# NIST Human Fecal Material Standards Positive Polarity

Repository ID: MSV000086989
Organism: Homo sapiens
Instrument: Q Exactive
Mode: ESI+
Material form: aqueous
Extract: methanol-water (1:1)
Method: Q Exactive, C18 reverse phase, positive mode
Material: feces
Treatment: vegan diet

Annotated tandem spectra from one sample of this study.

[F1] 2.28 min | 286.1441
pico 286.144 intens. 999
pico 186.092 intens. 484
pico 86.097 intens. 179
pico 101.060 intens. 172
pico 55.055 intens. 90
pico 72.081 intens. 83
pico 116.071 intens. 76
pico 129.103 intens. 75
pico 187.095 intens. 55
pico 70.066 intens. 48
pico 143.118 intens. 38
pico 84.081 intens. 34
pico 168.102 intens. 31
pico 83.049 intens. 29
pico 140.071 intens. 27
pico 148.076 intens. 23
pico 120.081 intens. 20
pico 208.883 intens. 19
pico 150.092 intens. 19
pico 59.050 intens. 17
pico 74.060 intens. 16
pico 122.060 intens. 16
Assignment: Ion formula C17H20NO3+; adduct and structure open. (p = 1.00).
Peaks:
  286.144 precursor
  186.092 C12H12NO+
  168.102 C9H14NO2+
  148.076 C9H10NO+
  140.071 C7H10NO2+
  120.081 C8H10N+
  116.071 C5H10NO2+
  101.060 C5H9O2+
  86.097 C5H12N+
  84.081 C5H10N+
  83.049 C5H7O+
  72.081 C4H10N+
  70.066 C4H8N+
  55.055 C4H7+

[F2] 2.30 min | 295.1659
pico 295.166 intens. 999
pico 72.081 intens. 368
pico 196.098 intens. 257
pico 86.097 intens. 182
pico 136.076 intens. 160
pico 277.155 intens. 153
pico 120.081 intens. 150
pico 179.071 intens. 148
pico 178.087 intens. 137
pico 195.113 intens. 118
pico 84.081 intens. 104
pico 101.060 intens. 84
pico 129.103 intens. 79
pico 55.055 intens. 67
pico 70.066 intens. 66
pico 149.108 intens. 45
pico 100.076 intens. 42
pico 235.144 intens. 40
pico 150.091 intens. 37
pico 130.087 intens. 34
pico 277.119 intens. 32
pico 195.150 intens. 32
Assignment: Ion C15H23N2O4+, likely [M+H]+ of C15H22N2O4; structure open. (p = 0.80).
Peaks:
  295.166 precursor
  277.155 C15H21N2O3+ (loss of H2O)
  235.144 C13H19N2O2+ (loss of C2H4O2)
  196.098 C10H14NO3+ (loss of C5H9NO)
  195.150 C11H19N2O+
  195.113 C10H15N2O2+
  179.071 C10H11O3+
  178.087 C10H12NO2+
  150.091 C9H12NO+
  149.108 C9H13N2+
  136.076 C8H10NO+
  130.087 C6H12NO2+
  129.103 C6H13N2O+
  120.081 C8H10N+
  101.060 C5H9O2+
  100.076 C5H10NO+
  86.097 C5H12N+
  84.081 C5H10N+
  72.081 C4H10N+
  70.066 C4H8N+
  55.055 C4H7+
Structure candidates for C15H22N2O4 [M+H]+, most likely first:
  COC(=O)C(Cc1ccc(O)cc1)NC(=O)C(N)C(C)C: 15%
  COc1ccc(CC(NC(=O)C(N)C(C)C)C(=O)O)cc1 (in silico): 3%
  not listed: 82%

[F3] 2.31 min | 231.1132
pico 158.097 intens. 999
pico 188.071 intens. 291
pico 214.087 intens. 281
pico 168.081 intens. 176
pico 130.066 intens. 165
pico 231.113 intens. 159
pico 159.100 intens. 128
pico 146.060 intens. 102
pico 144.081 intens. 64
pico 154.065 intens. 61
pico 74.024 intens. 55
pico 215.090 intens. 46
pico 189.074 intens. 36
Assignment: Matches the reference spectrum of Tetrahydroharman-3-carboxylic acid. Formula C13H14N2O2, ion [M+H]+, structure CC1NC(C(=O)O)Cc2c1[nH]c1ccccc21.
Peaks:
  231.113 precursor
  214.087 C13H12NO2+ (loss of NH3)
  188.071 C11H10NO2+ (loss of C2H5N)
  168.081 C12H10N+ (loss of CH5NO2)
  158.097 C11H12N+ (loss of C2H3NO2)
  154.065 C11H8N+ (loss of C2H7NO2)
  146.060 C9H8NO+ (loss of C4H7NO)
  144.081 C10H10N+ (loss of C3H5NO2)
  130.066 C9H8N+ indolylmethyl (quinolinium)
  74.024 C2H4NO2+
